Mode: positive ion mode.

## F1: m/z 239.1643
57.034 = 31 <C3H5O+>
81.071 = 22 <C6H9+>
93.071 = 14 <C7H9+>
95.050 = 25 <C6H7O+>
95.086 = 21 <C7H11+>
97.065 = 15 <C6H9O+>
109.102 = 15 <C8H13+>
119.086 = 16 <C9H11+>
121.101 = 23
123.081 = 15
139.112 = 15 <C9H15O+>
161.133 = 19 <C12H17+>
175.148 = 14 <C13H19+>
179.143 = 19 <C12H19O+>
207.138 = 27 <C13H19O2+>
211.169 = 37 <C13H23O2+>
221.154 = 31 <C14H21O2+>
239.164 = 100 <precursor>
What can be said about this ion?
Composition C14H23O3+; not identified further. Confidence 1.00. Elutes at 10.5 min.

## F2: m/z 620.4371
57.071 = 55 <C4H9+>
87.045 = 17 <C4H7O2+>
89.060 = 100 <C4H9O2+>
93.071 = 5 <C7H9+>
121.065 = 26 <C8H9O+>
131.070 = 5 <C6H11O3+>
133.086 = 67
147.080 = 14 <C10H11O+>
149.097 = 7 <C10H13O+>
165.091 = 17 <C10H13O2+>
177.112 = 20 <C8H17O4+>
209.117 = 6 <C12H17O3+>
233.190 = 32 <C16H25O+>
277.216 = 38 <C18H29O2+>
321.242 = 7 <C20H33O3+>
491.286 = 8 <C24H43O10+>
603.410 = 18 <C32H59O10+>
620.437 = 10 <precursor>
Annotation?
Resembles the [M+NH4]+ spectrum of Nonoxynol-9 (CCCCCCCCCc1ccc(OCCOCCOCCOCCOCCOCCOCCOCCOCCO)cc1, m/z 634.4525); the precursor differs by -CH2. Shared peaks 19, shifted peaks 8. Formula C32H58O10, [M+NH4]+. Likely change: one CH2 fewer (demethylated form or lower homolog). The link is tentative. Elutes at 10.5 min.

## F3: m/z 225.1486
57.071 = 42 <C4H9+>
69.071 = 39 <C5H9+>
81.071 = 43 <C6H9+>
83.050 = 67 <C5H7O+>
83.086 = 30 <C6H11+>
95.086 = 57 <C7H11+>
105.070 = 29 <C8H9+>
109.065 = 32 <C7H9O+>
109.102 = 54 <C8H13+>
119.086 = 35 <C9H11+>
123.081 = 39
133.101 = 32
147.117 = 53 <C11H15+>
165.128 = 42 <C11H17O+>
183.137 = 43
193.122 = 35 <C12H17O2+>
207.138 = 60 <C13H19O2+>
225.147 = 100 <precursor>
Identity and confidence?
Best formula C13H20O3 as [M+H]+; not identified further. Elutes at 10.5 min.

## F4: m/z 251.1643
69.071 = 32 <C5H9+>
81.071 = 43 <C6H9+>
95.086 = 55 <C7H11+>
107.086 = 49 <C8H11+>
109.102 = 52 <C8H13+>
121.102 = 56
123.081 = 50
135.081 = 36 <C9H11O+>
135.117 = 34 <C10H15+>
145.101 = 32 <C11H13+>
149.096 = 34 <C10H13O+>
159.117 = 33 <C12H15+>
191.107 = 51 <C12H15O2+>
191.143 = 56 <C13H19O+>
209.117 = 33
219.138 = 40
233.154 = 31 <C15H21O2+>
251.165 = 100 <precursor>
What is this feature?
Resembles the [M+H-H2O]+ spectrum of 2-Methyl-6-methylidene-9-propan-2-yl-11-oxatricyclo[6.2.1.01,5]undecan-8-ol (C=C1CC2(O)OC3(CC2C(C)C)C(C)CCC13, m/z 219.1743); the precursor differs by +O2. 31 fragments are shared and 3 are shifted. That gives C15H23O3+. Reads as two more oxygens. The scaffold is a hypothesis. Elutes at 10.5 min.

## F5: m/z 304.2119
81.071 = 18 <C6H9+>
91.055 = 16 <C7H7+>
95.086 = 21 <C7H11+>
107.086 = 13 <C8H11+>
109.102 = 15 <C8H13+>
119.086 = 15 <C9H11+>
121.102 = 15
133.101 = 14
135.117 = 13 <C10H15+>
153.127 = 37 <C10H17O+>
159.117 = 21 <C12H15+>
177.128 = 39 <C12H17O+>
187.112 = 16 <C13H15O+>
205.122 = 38 <C13H17O2+>
209.154 = 17 <C13H21O2+>
223.133 = 42 <C13H19O3+>
241.143 = 100 <C13H21O4+>
255.159 = 31 <C14H23O4+>
Annotation?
C15H30NO5+; most likely C15H26O5 as [M+NH4]+. No structure assigned. Confidence 0.92. Elutes at 10.5 min.

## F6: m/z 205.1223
81.071 = 10 <C6H9+>
93.071 = 11 <C7H9+>
107.086 = 13 <C8H11+>
113.964 = 46
119.086 = 11 <C9H11+>
121.101 = 14
131.086 = 13 <C10H11+>
131.974 = 35
135.081 = 9 <C9H11O+>
135.117 = 12 <C10H15+>
145.101 = 28 <C11H13+>
149.133 = 13 <C11H17+>
154.990 = 9
159.117 = 25 <C12H15+>
163.112 = 15 <C11H15O+>
177.127 = 47 <C12H17O+>
187.112 = 19 <C13H15O+>
205.122 = 100 <precursor>
What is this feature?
Composition C13H17O2+; not identified further. Confidence 1.00. Elutes at 10.5 min.

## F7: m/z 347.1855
57.071 = 38 <C4H9+>
69.071 = 35 <C5H9+>
81.071 = 40 <C6H9+>
95.086 = 56 <C7H11+>
107.086 = 52 <C8H11+>
109.102 = 63 <C8H13+>
113.060 = 33 <C6H9O2+>
119.086 = 34 <C9H11+>
121.102 = 55
123.081 = 54
133.101 = 35
145.101 = 34 <C11H13+>
159.117 = 35 <C12H15+>
213.128 = 33 <C15H17O+>
269.154 = 34 <C18H21O2+>
287.165 = 42 <C18H23O3+>
315.159 = 36 <C19H23O4+>
347.184 = 100 <precursor>
Which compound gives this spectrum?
Composition C20H27O5+; not identified further. Confidence 1.00. Elutes at 10.5 min.

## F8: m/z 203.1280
55.055 = 24 <C4H7+>
67.055 = 10 <C5H7+>
81.071 = 13 <C6H9+>
83.086 = 30 <C6H11+>
93.071 = 10 <C7H9+>
97.102 = 85 <C7H13+>
107.086 = 32 <C8H11+>
119.086 = 19 <C9H11+>
125.096 = 100 <C8H13O+>
133.101 = 17
135.081 = 16 <C9H11O+>
147.117 = 16
153.091 = 13 <C9H13O2+>
157.101 = 15
161.096 = 16
161.133 = 11
175.112 = 22
203.127 = 19 <precursor>
Best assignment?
Composition C10H19O4+; not identified further. Confidence 1.00. Elutes at 10.5 min.

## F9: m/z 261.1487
81.071 = 20 <C6H9+>
93.070 = 18 <C7H9+>
95.086 = 20 <C7H11+>
119.086 = 22 <C9H11+>
121.102 = 18
123.081 = 16
133.101 = 16
135.044 = 24 <C8H7O2+>
145.101 = 27 <C11H13+>
159.117 = 27 <C12H15+>
173.133 = 27 <C13H17+>
187.112 = 24 <C13H15O+>
187.148 = 26 <C14H19+>
201.091 = 22 <C13H13O2+>
201.128 = 39 <C14H17O+>
219.138 = 21 <C14H19O2+>
243.138 = 23 <C16H19O2+>
261.149 = 100 <precursor>
Identity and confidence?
Composition C16H21O3+; not identified further. Confidence 1.00. Elutes at 10.5 min.

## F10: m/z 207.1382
81.071 = 26 <C6H9+>
91.055 = 17 <C7H7+>
93.071 = 20 <C7H9+>
95.086 = 26 <C7H11+>
105.070 = 26 <C8H9+>
107.086 = 18 <C8H11+>
109.102 = 19 <C8H13+>
119.086 = 41 <C9H11+>
121.102 = 17
123.081 = 24
133.101 = 33
147.081 = 16 <C10H11O+>
147.117 = 43 <C11H15+>
161.133 = 74 <C12H17+>
171.117 = 25 <C13H15+>
179.143 = 24 <C12H19O+>
189.127 = 57 <C13H17O+>
207.138 = 100 <precursor>
Annotation?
Composition C13H19O2+; not identified further. Confidence 1.00. Elutes at 10.6 min.

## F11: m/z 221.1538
81.071 = 22 <C6H9+>
93.071 = 20 <C7H9+>
95.086 = 26 <C7H11+>
105.070 = 25 <C8H9+>
107.086 = 21 <C8H11+>
109.065 = 30 <C7H9O+>
119.086 = 52 <C9H11+>
121.102 = 22
123.081 = 38
133.101 = 43
137.096 = 25 <C9H13O+>
147.117 = 32 <C11H15+>
161.096 = 28 <C11H13O+>
161.133 = 40 <C12H17+>
175.148 = 57 <C13H19+>
193.159 = 27 <C13H21O+>
203.143 = 28 <C14H19O+>
221.153 = 100 <precursor>
Identity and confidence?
Composition C14H21O2+; not identified further. Confidence 1.00. Elutes at 10.6 min.

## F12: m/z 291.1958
57.071 = 29 <C4H9+>
69.071 = 28 <C5H9+>
81.071 = 34 <C6H9+>
93.071 = 26 <C7H9+>
95.086 = 44 <C7H11+>
107.086 = 37 <C8H11+>
109.102 = 49 <C8H13+>
119.086 = 29 <C9H11+>
121.102 = 44
123.081 = 40
133.101 = 28
137.096 = 28 <C9H13O+>
171.117 = 31 <C13H15+>
213.128 = 27 <C15H17O+>
217.122 = 30 <C14H17O2+>
231.138 = 56 <C15H19O2+>
273.185 = 38 <C18H25O2+>
291.196 = 100 <precursor>
What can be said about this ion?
Composition C18H27O3+; not identified further. Confidence 1.00. Elutes at 10.6 min.

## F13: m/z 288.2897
57.071 = 6 <C4H9+>
70.066 = 4 <C4H8N+>
71.086 = 4 <C5H11+>
85.102 = 2 <C6H13+>
88.076 = 10 <C4H10NO+>
95.086 = 2 <C7H11+>
106.087 = 18 <C4H12NO2+>
107.086 = 2 <C8H11+>
119.086 = 2
121.102 = 2
173.132 = 2
187.112 = 2
229.122 = 3
229.158 = 2
243.174 = 2
270.278 = 3
271.169 = 3
288.290 = 100 <precursor>
What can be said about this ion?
Composition C17H38NO2+; not identified further. Confidence 0.99. Elutes at 10.6 min.
Ranked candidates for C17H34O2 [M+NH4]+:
  Methyl hexadecanoate, CCCCCCCCCCCCCCCC(=O)OC, p=24%
  FA 17:0, CCCCCCCCCCCCCCCCC(=O)O, p=9%
  none of these, p=67%

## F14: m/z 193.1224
81.071 = 26 <C6H9+>
91.055 = 20 <C7H7+>
93.070 = 29 <C7H9+>
95.086 = 35 <C7H11+>
105.070 = 31 <C8H9+>
107.086 = 33 <C8H11+>
109.102 = 35 <C8H13+>
119.086 = 40 <C9H11+>
123.081 = 24
123.117 = 20 <C9H15+>
133.101 = 52
135.080 = 31 <C9H11O+>
147.117 = 51 <C11H15+>
151.112 = 58 <C10H15O+>
165.127 = 30 <C11H17O+>
175.112 = 35 <C12H15O+>
175.148 = 27
193.122 = 100 <precursor>
Identity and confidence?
Composition C12H17O2+; not identified further. Confidence 1.00. Elutes at 10.6 min.

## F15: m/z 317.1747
69.071 = 29 <C5H9+>
81.071 = 43 <C6H9+>
90.056 = 33
95.086 = 52 <C7H11+>
106.087 = 30
107.086 = 38 <C8H11+>
109.102 = 49 <C8H13+>
119.086 = 34 <C9H11+>
121.101 = 33
133.101 = 31
173.132 = 45 <C13H17+>
191.143 = 37 <C13H19O+>
223.169 = 29
243.137 = 30
257.154 = 42 <C17H21O2+>
299.166 = 27 <C19H23O3+>
299.202 = 29
317.176 = 100 <precursor>
Which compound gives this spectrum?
Composition C19H25O4+; not identified further. Confidence 0.99. Elutes at 10.7 min.
Ranked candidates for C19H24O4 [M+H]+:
  gibberellin A9, C=C1CC23CC1CCC2C12CCCC(C)(C(=O)O1)C2C3C(=O)O, p=18%
  none of these, p=82%

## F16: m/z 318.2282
67.055 = 11 <C5H7+>
81.071 = 29 <C6H9+>
95.086 = 37 <C7H11+>
107.086 = 16 <C8H11+>
109.102 = 22 <C8H13+>
125.060 = 16 <C7H9O2+>
131.086 = 12 <C10H11+>
139.076 = 12 <C8H11O2+>
147.117 = 12 <C11H15+>
149.133 = 17 <C11H17+>
173.133 = 92 <C13H17+>
175.149 = 11 <C13H19+>
191.143 = 89 <C13H19O+>
219.138 = 13 <C14H19O2+>
223.170 = 100 <C14H23O2+>
224.173 = 11
237.148 = 13 <C14H21O3+>
269.176 = 12 <C15H25O4+>
Annotation?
C16H32NO5+; most likely C16H28O5 as [M+NH4]+. No structure assigned. Confidence 0.97. Elutes at 10.7 min.

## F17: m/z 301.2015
67.055 = 20 <C5H7+>
69.071 = 11 <C5H9+>
81.071 = 45 <C6H9+>
93.071 = 14 <C7H9+>
95.086 = 46 <C7H11+>
97.066 = 10 <C6H9O+>
107.086 = 22 <C8H11+>
109.102 = 21 <C8H13+>
125.060 = 15 <C7H9O2+>
131.086 = 19 <C10H11+>
133.102 = 12
139.076 = 12 <C8H11O2+>
147.117 = 14 <C11H15+>
149.133 = 18 <C11H17+>
173.133 = 100 <C13H17+>
191.143 = 71 <C13H19O+>
223.169 = 38 <C14H23O2+>
253.180 = 24 <C15H25O3+>
Identity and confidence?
C16H29O5+; most likely C16H28O5 as [M+H]+. No structure assigned. Confidence 0.95. Elutes at 10.7 min.

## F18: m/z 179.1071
81.071 = 21 <C6H9+>
91.055 = 13 <C7H7+>
93.071 = 19 <C7H9+>
95.086 = 32 <C7H11+>
105.071 = 22 <C8H9+>
107.086 = 16 <C8H11+>
109.065 = 17 <C7H9O+>
109.102 = 22 <C8H13+>
119.086 = 39 <C9H11+>
121.102 = 32
123.081 = 21
133.102 = 41
137.096 = 78 <C9H13O+>
150.027 = 21
151.112 = 33 <C10H15O+>
161.096 = 30 <C11H13O+>
161.133 = 26
179.107 = 100 <precursor>
What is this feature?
Composition C11H15O2+; not identified further. Possibly formed in the source. Confidence 1.00. Elutes at 10.7 min.

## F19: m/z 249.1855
95.086 = 41 <C7H11+>
107.086 = 28 <C8H11+>
109.102 = 32 <C8H13+>
119.086 = 42 <C9H11+>
121.102 = 38
133.102 = 41
147.117 = 32 <C11H15+>
161.133 = 26 <C12H17+>
171.117 = 33 <C13H15+>
173.133 = 28 <C13H17+>
175.112 = 32 <C12H15O+>
189.128 = 54 <C13H17O+>
189.164 = 33 <C14H21+>
191.143 = 43 <C13H19O+>
217.123 = 45
231.139 = 36
231.175 = 38 <C16H23O+>
249.186 = 100 <precursor>
Best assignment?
Composition C16H25O2+; not identified further. Confidence 1.00. Elutes at 10.7 min.

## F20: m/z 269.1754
69.071 = 34 <C5H9+>
81.071 = 44 <C6H9+>
95.086 = 56 <C7H11+>
107.086 = 39 <C8H11+>
109.102 = 43 <C8H13+>
111.045 = 52 <C6H7O2+>
111.081 = 35 <C7H11O+>
125.060 = 55 <C7H9O2+>
135.081 = 51 <C9H11O+>
139.076 = 56 <C8H11O2+>
149.133 = 35 <C11H17+>
173.133 = 81 <C13H17+>
191.143 = 100 <C13H19O+>
195.138 = 88 <C12H19O2+>
209.118 = 33 <C12H17O3+>
219.138 = 85 <C14H19O2+>
228.233 = 38
237.149 = 45 <C14H21O3+>
Annotation?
Composition C15H25O4+; not identified further. Confidence 1.00. Elutes at 10.7 min.

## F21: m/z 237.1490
69.071 = 35 <C5H9+>
81.071 = 28 <C6H9+>
93.071 = 22 <C7H9+>
95.086 = 37 <C7H11+>
107.086 = 35 <C8H11+>
109.102 = 28 <C8H13+>
111.045 = 46 <C6H7O2+>
113.024 = 100 <C5H5O3+>
121.102 = 36
125.060 = 43 <C7H9O2+>
137.096 = 26 <C9H13O+>
139.076 = 30 <C8H11O2+>
172.990 = 28
177.128 = 33 <C12H17O+>
179.107 = 26 <C11H15O2+>
205.123 = 23 <C13H17O2+>
219.139 = 22 <C14H19O2+>
237.148 = 64 <precursor>
Identity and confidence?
Composition C14H21O3+; not identified further. Confidence 1.00. Elutes at 10.8 min.

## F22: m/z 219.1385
93.071 = 9 <C7H9+>
95.086 = 14 <C7H11+>
107.086 = 15 <C8H11+>
119.086 = 18 <C9H11+>
121.102 = 13
123.081 = 19
131.086 = 27 <C10H11+>
133.102 = 11
135.117 = 11 <C10H15+>
145.102 = 30 <C11H13+>
159.081 = 11 <C11H11O+>
159.117 = 32 <C12H15+>
173.133 = 78 <C13H17+>
177.091 = 15 <C11H13O2+>
177.128 = 15 <C12H17O+>
191.143 = 26 <C13H19O+>
201.128 = 19 <C14H17O+>
219.138 = 100 <precursor>
Annotation?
Composition C14H19O2+; not identified further. Confidence 1.00. Elutes at 10.8 min.

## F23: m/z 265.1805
69.071 = 45 <C5H9+>
81.071 = 40 <C6H9+>
93.071 = 26 <C7H9+>
95.086 = 60 <C7H11+>
107.086 = 37 <C8H11+>
109.102 = 49 <C8H13+>
121.102 = 38
123.081 = 34
123.117 = 34 <C9H15+>
137.096 = 27 <C9H13O+>
145.101 = 27 <C11H13+>
149.097 = 28 <C10H13O+>
159.117 = 27 <C12H15+>
191.107 = 29 <C12H15O2+>
205.122 = 32 <C13H17O2+>
205.159 = 26
233.154 = 44
265.181 = 100 <precursor>
Which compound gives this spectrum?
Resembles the [M+H-H2O]+ spectrum of 2-Methyl-6-methylidene-9-propan-2-yl-11-oxatricyclo[6.2.1.01,5]undecan-8-ol (C=C1CC2(O)OC3(CC2C(C)C)C(C)CCC13, m/z 219.1743); the precursor differs by +CH2O2. 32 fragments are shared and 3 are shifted. Ion formula C16H25O3+. The scaffold is a hypothesis. Elutes at 10.8 min.

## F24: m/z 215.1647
57.035 = 79 <C3H5O+>
57.071 = 35 <C4H9+>
67.055 = 24 <C5H7+>
71.050 = 27 <C4H7O+>
81.071 = 100 <C6H9+>
95.086 = 89 <C7H11+>
97.066 = 24 <C6H9O+>
102.002 = 39
121.029 = 34
123.081 = 39
137.133 = 96 <C10H17+>
145.101 = 29 <C11H13+>
147.117 = 44 <C11H15+>
151.938 = 85
159.117 = 23
173.097 = 33
187.112 = 32
201.149 = 53 <C11H21O3+>
What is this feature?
C12H23O3+; most likely C12H22O3 as [M+H]+. No structure assigned. Confidence 0.97. Elutes at 10.8 min.

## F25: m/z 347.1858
69.071 = 23 <C5H9+>
81.071 = 20 <C6H9+>
83.086 = 17 <C6H11+>
95.086 = 33 <C7H11+>
107.086 = 26 <C8H11+>
109.065 = 17 <C7H9O+>
109.102 = 33 <C8H13+>
119.086 = 23 <C9H11+>
121.102 = 23
123.081 = 26
123.117 = 19 <C9H15+>
133.101 = 20
135.081 = 17 <C9H11O+>
159.117 = 20 <C12H15+>
165.055 = 21 <C9H9O3+>
287.166 = 21 <C18H23O3+>
315.160 = 17 <C19H23O4+>
347.185 = 100 <precursor>
Identity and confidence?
Composition C20H27O5+; not identified further. Confidence 1.00. Elutes at 10.8 min.

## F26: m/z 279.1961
57.071 = 16 <C4H9+>
67.055 = 3 <C5H7+>
69.071 = 8 <C5H9+>
81.071 = 4 <C6H9+>
83.086 = 3 <C6H11+>
95.086 = 5 <C7H11+>
107.086 = 4 <C8H11+>
109.102 = 6 <C8H13+>
121.102 = 4
123.081 = 3
123.117 = 3 <C9H15+>
149.024 = 4
149.097 = 6 <C10H13O+>
163.112 = 4 <C11H15O+>
191.107 = 6 <C12H15O2+>
219.175 = 6 <C15H23O+>
223.133 = 8 <C13H19O3+>
279.196 = 100 <precursor>
Which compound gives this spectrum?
Composition C17H27O3+; not identified further. Confidence 0.99. Elutes at 10.8 min.

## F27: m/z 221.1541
81.071 = 21 <C6H9+>
93.071 = 23 <C7H9+>
95.086 = 29 <C7H11+>
105.071 = 17 <C8H9+>
107.086 = 17 <C8H11+>
109.102 = 16 <C8H13+>
119.086 = 28 <C9H11+>
121.102 = 19
123.081 = 36
133.102 = 24
137.096 = 21 <C9H13O+>
147.117 = 15 <C11H15+>
161.133 = 23 <C12H17+>
175.149 = 37 <C13H19+>
185.133 = 19 <C14H17+>
193.159 = 23 <C13H21O+>
203.144 = 23 <C14H19O+>
221.154 = 100 <precursor>
Identity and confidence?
Composition C14H21O2+; not identified further. Confidence 1.00. Elutes at 10.8 min.

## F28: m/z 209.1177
67.055 = 27 <C5H7+>
69.071 = 27 <C5H9+>
81.071 = 42 <C6H9+>
93.071 = 43 <C7H9+>
95.086 = 50 <C7H11+>
107.086 = 68 <C8H11+>
109.102 = 36 <C8H13+>
121.102 = 60
135.081 = 40 <C9H11O+>
135.117 = 57 <C10H15+>
149.096 = 58 <C10H13O+>
149.133 = 50
163.112 = 27 <C11H15O+>
163.149 = 24
167.107 = 100 <C10H15O2+>
167.143 = 26
191.144 = 33
209.118 = 87 <precursor>
Identity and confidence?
Composition C12H17O3+; not identified further. Confidence 1.00. Elutes at 10.8 min.

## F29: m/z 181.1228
69.071 = 6 <C5H9+>
79.055 = 5 <C6H7+>
81.071 = 7 <C6H9+>
93.071 = 12 <C7H9+>
95.086 = 8 <C7H11+>
107.086 = 14 <C8H11+>
116.972 = 29
121.065 = 6 <C8H9O+>
121.102 = 23
123.081 = 32
125.060 = 5 <C7H9O2+>
135.081 = 5 <C9H11O+>
135.117 = 8 <C10H15+>
139.076 = 8 <C8H11O2+>
139.988 = 11
163.112 = 7 <C11H15O+>
163.148 = 6
181.122 = 100 <precursor>
What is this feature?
Composition C11H17O2+; not identified further. Possibly formed in the source. Confidence 1.00. Elutes at 10.8 min.

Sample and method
Listed for the study as a whole: Synechococcus, environmental samples
Acquired on: Q Exactive
Material: marine DOM
Method: Pos mode, MS2
Data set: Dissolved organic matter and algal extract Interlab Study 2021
